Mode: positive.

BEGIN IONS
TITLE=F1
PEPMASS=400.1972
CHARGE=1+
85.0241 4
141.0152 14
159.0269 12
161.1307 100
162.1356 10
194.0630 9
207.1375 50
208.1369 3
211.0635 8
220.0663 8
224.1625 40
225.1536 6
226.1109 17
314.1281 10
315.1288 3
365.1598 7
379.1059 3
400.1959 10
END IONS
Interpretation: Fragments: 224.1625 C13H22NO2+, 207.1375 C13H19O2+, 194.0630 C6H12NO6+, 161.1307 C12H17+, 159.0269 C6H7O5+, 141.0152 C6H5O4+. The ion is C19H30NO8+. (p = 1.00). RT = 3.5 min

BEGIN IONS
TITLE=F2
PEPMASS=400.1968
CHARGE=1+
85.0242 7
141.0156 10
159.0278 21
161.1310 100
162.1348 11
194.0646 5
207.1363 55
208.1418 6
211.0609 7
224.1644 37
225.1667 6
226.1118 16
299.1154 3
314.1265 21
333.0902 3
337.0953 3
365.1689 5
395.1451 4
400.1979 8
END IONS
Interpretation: Peaks explained: 224.1644 C13H22NO2+, 207.1363 C13H19O2+, 161.1310 C12H17+, 159.0278 C6H7O5+. The ion is C19H30NO8+. (p = 1.00). RT = 3.5 min

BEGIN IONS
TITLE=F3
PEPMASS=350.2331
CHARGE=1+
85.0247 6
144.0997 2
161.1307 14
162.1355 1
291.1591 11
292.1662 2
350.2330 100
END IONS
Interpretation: Main product ions: 291.1591 C17H23O4+, 161.1307 C12H17+, 144.0997 C7H14NO2+. Ion C20H32NO4+, likely [M+H]+ of C20H31NO4; structure open. (p = 0.91). RT = 3.4 min.
Possible structures for C20H31NO4 [M+H]+ (probability): CC(C)Cc1ccc(C(C)C(=O)OC(CC(=O)[O-])C[N+](C)(C)C)cc1 (in silico) 0.20; not listed 0.80

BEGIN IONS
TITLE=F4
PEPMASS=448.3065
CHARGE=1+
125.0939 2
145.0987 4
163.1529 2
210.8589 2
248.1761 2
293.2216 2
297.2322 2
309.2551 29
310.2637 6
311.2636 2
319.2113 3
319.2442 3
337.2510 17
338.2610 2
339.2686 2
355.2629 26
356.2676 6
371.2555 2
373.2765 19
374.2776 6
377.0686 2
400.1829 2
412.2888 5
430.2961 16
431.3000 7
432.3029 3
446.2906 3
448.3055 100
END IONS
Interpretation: Fragment formulas: 355.2629 C24H35O2+, 337.2510 C24H33O+, 309.2551 C23H33+, 145.0987 C11H13+. Ion C26H42NO5+, likely [M+H]+ of C26H41NO5; structure open. Class: Steroids and steroid derivatives. (p = 0.92). RT = 3.6 min.
Possible structures for C26H41NO5 [M+H]+ (probability): CC(CCC(=O)NCC(=O)O)C1CCC2C3CCC4CC(O)CCC4(C)C3CC(=O)C12C (in silico) 0.15; 7-oxo-glycolithocholate, CC(CCC(=O)NCC(=O)O)C1CCC2C3C(=O)CC4CC(O)CCC4(C)C3CCC12C 0.03; not listed 0.82

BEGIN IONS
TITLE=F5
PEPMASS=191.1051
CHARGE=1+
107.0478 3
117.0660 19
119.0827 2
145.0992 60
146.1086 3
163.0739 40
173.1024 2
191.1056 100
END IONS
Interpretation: Fragment formulas: 163.0739 C10H11O2+, 145.0992 C11H13+, 107.0478 C7H7O+. The ion is C12H15O2+. May be an in-source fragment. (p = 1.00). RT = 3.1 min

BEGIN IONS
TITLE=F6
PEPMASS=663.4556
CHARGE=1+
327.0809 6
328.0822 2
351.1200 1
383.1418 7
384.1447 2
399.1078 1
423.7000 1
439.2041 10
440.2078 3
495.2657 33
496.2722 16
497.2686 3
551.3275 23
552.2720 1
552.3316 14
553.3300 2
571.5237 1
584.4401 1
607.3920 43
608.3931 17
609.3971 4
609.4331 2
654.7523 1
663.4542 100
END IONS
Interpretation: Neutral losses: C4H8 (butene) to 607.3920. Putatively Tris(2,4-di-tert-butylphenyl)phosphate (C42H63O4P, [M+H]+): CC(C)(C)c1ccc(OP(=O)(Oc2ccc(C(C)(C)C)cc2C(C)(C)C)Oc2ccc(C(C)(C)C)cc2C(C)(C)C)c(C(C)(C)C)c1 No standard was run, so an isomer is possible. RT = 6.3 min

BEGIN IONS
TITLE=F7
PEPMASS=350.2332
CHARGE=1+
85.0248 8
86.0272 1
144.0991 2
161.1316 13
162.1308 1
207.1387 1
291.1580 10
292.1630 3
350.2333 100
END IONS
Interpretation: Fragments: 291.1580 C17H23O4+, 161.1316 C12H17+, 144.0991 C7H14NO2+. Ion C20H32NO4+, likely [M+H]+ of C20H31NO4; structure open. (p = 0.91). RT = 3.4 min.
Possible structures for C20H31NO4 [M+H]+ (probability): CC(C)Cc1ccc(C(C)C(=O)OC(CC(=O)[O-])C[N+](C)(C)C)cc1 (in silico) 0.20; not listed 0.80

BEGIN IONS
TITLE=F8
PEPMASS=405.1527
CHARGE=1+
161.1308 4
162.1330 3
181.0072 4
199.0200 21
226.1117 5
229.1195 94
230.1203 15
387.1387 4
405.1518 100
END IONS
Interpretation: Peaks explained: 387.1387 C19H24NaO7+, 181.0072 C6H6NaO5+, 161.1308 C12H17+. Ion C19H26NaO8+, likely [M+Na]+ of C19H26O8; structure open. Class: Organooxygen compounds. (p = 0.97). RT = 3.5 min.
Possible structures for C19H26O8 [M+Na]+ (probability): CC(C)Cc1ccc(C(C)C(=O)OC2OC(C(=O)O)C(O)C(O)C2O)cc1 0.48; not listed 0.52

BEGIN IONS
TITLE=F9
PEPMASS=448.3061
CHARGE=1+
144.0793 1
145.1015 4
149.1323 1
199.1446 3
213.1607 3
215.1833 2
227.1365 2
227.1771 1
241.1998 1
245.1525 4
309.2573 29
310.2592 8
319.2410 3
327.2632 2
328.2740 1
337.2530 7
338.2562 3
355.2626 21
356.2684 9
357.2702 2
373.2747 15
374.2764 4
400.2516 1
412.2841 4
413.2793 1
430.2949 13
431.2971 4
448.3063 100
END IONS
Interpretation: Ion C26H42NO5+, likely [M+H]+ of C26H41NO5; structure open. (p = 0.95). RT = 3.6 min.
Possible structures for C26H41NO5 [M+H]+ (probability): CC(CCC(=O)NCC(=O)O)C1CCC2C3CCC4CC(O)CCC4(C)C3CC(=O)C12C (in silico) 0.15; 7-oxo-glycolithocholate, CC(CCC(=O)NCC(=O)O)C1CCC2C3C(=O)CC4CC(O)CCC4(C)C3CCC12C 0.03; not listed 0.82

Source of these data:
Organism: Homo sapiens
MS platform: maXis
Sample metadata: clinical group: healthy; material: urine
Project: DrugMetabolism
Tags: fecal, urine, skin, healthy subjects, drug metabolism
